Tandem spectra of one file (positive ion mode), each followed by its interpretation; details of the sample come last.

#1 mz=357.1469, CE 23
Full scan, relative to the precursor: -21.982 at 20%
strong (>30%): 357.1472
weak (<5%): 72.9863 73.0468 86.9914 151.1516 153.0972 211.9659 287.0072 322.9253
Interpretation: Not annotated. tR 3.1 min.

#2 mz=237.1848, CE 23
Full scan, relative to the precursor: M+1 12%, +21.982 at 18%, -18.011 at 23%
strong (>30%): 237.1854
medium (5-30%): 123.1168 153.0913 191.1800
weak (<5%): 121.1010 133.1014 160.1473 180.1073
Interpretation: Assigned ions: 191.1800 C14H23+, 153.0913 C9H13O2+, 133.1014 C10H13+, 123.1168 C9H15+. Ion formula C15H25O2+; adduct and structure open. tR 3.2 min.
Candidates for C15H24O2 [M+H]+, with the chance of each: Latia luciferin, CC(=COC=O)CCC1=C(C)CCCC1(C)C: 0.20 | not listed: 0.80

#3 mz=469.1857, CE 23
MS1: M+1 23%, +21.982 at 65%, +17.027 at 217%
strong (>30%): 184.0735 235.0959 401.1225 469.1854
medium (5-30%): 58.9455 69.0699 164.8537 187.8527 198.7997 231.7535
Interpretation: Assigned ions: 401.1225 C21H21O8+, 235.0959 C13H15O4+, 69.0699 C5H9+. Formula C26H28O8 ([M+H]+), rings plus double bonds: 13. No structure assigned. tR 3.3 min.

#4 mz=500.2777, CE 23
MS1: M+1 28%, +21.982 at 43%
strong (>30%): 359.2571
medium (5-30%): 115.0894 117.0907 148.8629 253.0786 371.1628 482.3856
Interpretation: Fragment formulas: 359.2571 C23H35O3+, 117.0907 C6H13O2+. lysophosphatidylethanolamine; LPE 20:5; C25H42NO7P; [M+H]+. tR 3.4 min.

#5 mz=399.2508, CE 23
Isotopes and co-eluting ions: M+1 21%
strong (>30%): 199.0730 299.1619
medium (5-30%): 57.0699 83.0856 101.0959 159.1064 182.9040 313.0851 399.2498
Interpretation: Neutral formula C18H39O7P ([M+H]+); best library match Tri(butoxyethyl)phosphate, SMILES CCCCOCCOP(=O)(OCCOCCCC)OCCOCCCC. (Organic acids and derivatives > Organic phosphoric acids and derivatives). tR 3.4 min.

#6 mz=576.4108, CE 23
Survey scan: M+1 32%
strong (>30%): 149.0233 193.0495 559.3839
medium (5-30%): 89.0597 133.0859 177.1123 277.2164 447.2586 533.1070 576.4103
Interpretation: Fragment formulas: 559.3839 C30H55O9+, 447.2586 C22H39O9+, 193.0495 C10H9O4+, 149.0233 C8H5O3+. Likely formula C30H54O9 ([M+NH4]+, ion C30H58NO9+). Likely class: Benzene and substituted derivatives. tR 3.4 min.
Candidates for C30H54O9 [M+NH4]+, with the chance of each: Anapoe-X-114, CC(C)(C)CC(C)(C)c1ccc(OCCOCCOCCOCCOCCOCCOCCOCCO)cc1: 0.48 | CCCCCCCCc1ccc(OCCOCCOCCOCCOCCOCCOCCOCCO)cc1: 0.04 | not listed: 0.48

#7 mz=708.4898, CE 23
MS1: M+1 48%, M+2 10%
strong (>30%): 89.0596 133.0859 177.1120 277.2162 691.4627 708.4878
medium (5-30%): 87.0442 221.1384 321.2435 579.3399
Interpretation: Peaks explained: 691.4627 C36H67O12+, 277.2162 C18H29O2+, 133.0859 C6H13O3+, 89.0596 C4H9O2+. Likely formula C36H66O12 ([M+NH4]+, ion C36H70NO12+). tR 3.5 min.
Candidates for C36H66O12 [M+NH4]+, with the chance of each: Octoxynol-11, CC(C)(C)CC(C)(C)c1ccc(OCCOCCOCCOCCOCCOCCOCCOCCOCCOCCOCCO)cc1: 0.51 | CCCCCCCCc1ccc(OCCOCCOCCOCCOCCOCCOCCOCCOCCOCCOCCO)cc1: 0.11 | not listed: 0.38

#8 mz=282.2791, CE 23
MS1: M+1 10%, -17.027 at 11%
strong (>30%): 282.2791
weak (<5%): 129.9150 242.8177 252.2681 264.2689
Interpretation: Peaks explained: 264.2689 C18H34N+, 252.2681 C17H34N+. Ion formula C18H36NO+; adduct and structure open. Possibly formed in the source. tR 3.6 min.

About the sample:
Organism or sample type: Homo sapiens
Mass spectrometer: Thermo Orbitrap Exploris 240
Study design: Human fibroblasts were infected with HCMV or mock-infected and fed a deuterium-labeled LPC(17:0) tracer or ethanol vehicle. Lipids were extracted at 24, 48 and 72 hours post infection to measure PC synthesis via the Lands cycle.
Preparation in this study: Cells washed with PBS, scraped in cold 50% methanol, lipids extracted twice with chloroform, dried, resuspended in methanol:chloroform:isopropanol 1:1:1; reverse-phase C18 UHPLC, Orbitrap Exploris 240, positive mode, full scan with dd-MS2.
This injection: time: 48 hours post infection; treatment: HCMV infection (TB40/E-GFP); material: cultured fibroblast cells; strain: HFF-hTERT fibroblasts
Title: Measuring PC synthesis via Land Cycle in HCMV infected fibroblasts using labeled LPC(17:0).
